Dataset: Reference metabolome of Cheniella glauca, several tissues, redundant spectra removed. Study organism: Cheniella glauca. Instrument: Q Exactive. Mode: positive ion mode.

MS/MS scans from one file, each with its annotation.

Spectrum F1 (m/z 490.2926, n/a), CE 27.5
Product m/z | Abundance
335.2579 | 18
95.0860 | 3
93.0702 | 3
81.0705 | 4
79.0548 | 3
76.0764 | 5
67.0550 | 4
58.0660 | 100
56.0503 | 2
Unassigned.

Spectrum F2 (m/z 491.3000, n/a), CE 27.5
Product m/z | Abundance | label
491.3006 | 46 | precursor
473.2897 | 56 | C28H41O6+ (H2O lost)
281.1743 | 28 | C16H25O4+
267.1586 | 24 | C15H23O4+
211.1330 | 31 | C12H19O3+
207.1377 | 24 | C13H19O2+
193.1225 | 38 | C12H17O2+
171.1165 | 26 | C13H15+
147.1169 | 45 | C11H15+
133.1009 | 19 | C10H13+
131.0855 | 21 | C10H11+
129.0700 | 30 | C10H9+
119.0857 | 44 | C9H11+
117.0700 | 20 | C9H9+
107.0858 | 23 | C8H11+
105.0702 | 67 | C8H9+
95.0859 | 33 | C7H11+
95.0497 | 43 | C6H7O+
93.0704 | 66 | C7H9+
91.0548 | 100 | C7H7+
83.0861 | 27 | C6H11+
83.0498 | 20 | C5H7O+
81.0705 | 85 | C6H9+
81.0341 | 59 | C5H5O+
79.0549 | 96 | C6H7+
69.0706 | 18 | C5H9+
67.0550 | 80 | C5H7+
55.0551 | 30 | C4H7+
The ion is C28H43O7+. Confidence 0.93.

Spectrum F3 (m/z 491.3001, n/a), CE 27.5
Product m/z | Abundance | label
491.3001 | 38 | precursor
473.2897 | 59 | C28H41O6+ (H2O lost)
281.1748 | 22 | C16H25O4+
267.1588 | 27 | C15H23O4+
211.1326 | 22 | C12H19O3+
207.1384 | 17 | C13H19O2+
193.1223 | 35 | C12H17O2+
171.1164 | 24 | C13H15+
147.1168 | 37 | C11H15+
145.1010 | 17 | C11H13+
133.1012 | 19 | C10H13+
131.0857 | 16 | C10H11+
129.0701 | 30 | C10H9+
119.0857 | 36 | C9H11+
117.0702 | 23 | C9H9+
107.0860 | 18 | C8H11+
105.0702 | 52 | C8H9+
97.1017 | 18 | C7H13+
95.0860 | 32 | C7H11+
95.0496 | 36 | C6H7O+
93.0704 | 59 | C7H9+
91.0548 | 100 | C7H7+
83.0861 | 26 | C6H11+
81.0705 | 67 | C6H9+
81.0341 | 51 | C5H5O+
79.0549 | 79 | C6H7+
67.0550 | 57 | C5H7+
55.0551 | 27 | C4H7+
The ion is C28H43O7+. Confidence 0.93.

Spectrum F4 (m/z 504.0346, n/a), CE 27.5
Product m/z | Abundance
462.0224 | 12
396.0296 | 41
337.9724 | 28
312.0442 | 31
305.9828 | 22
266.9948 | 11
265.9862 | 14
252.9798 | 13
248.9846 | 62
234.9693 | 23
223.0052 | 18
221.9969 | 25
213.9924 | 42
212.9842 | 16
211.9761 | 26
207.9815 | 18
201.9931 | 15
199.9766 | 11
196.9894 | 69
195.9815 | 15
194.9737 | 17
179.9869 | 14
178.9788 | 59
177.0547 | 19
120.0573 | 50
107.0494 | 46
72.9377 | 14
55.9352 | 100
No confident match or formula.

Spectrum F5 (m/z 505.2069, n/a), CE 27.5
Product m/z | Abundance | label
343.1531 | 2 | 
191.0701 | 3 | 
179.0703 | 36 | C10H11O3+
175.0758 | 3 | 
165.0912 | 3 | 
163.0752 | 5 | C10H11O2+
161.0596 | 4 | 
151.0754 | 33 | C9H11O2+
147.0441 | 4 | 
137.0597 | 100 | C8H9O2+
133.0648 | 8 | C9H9O+
131.0493 | 4 | C9H7O+
127.0390 | 4 | 
122.0363 | 5 | 
119.0494 | 5 | C8H7O+
109.0287 | 3 | 
105.0703 | 7 | C8H9+
103.0544 | 2 | 
97.0287 | 2 | 
94.0420 | 2 | 
91.0547 | 7 | C7H7+
85.0291 | 4 | 
81.0342 | 6 | C5H5O+
69.0343 | 4 | 
The ion is C26H33O10+. Confidence 0.98.
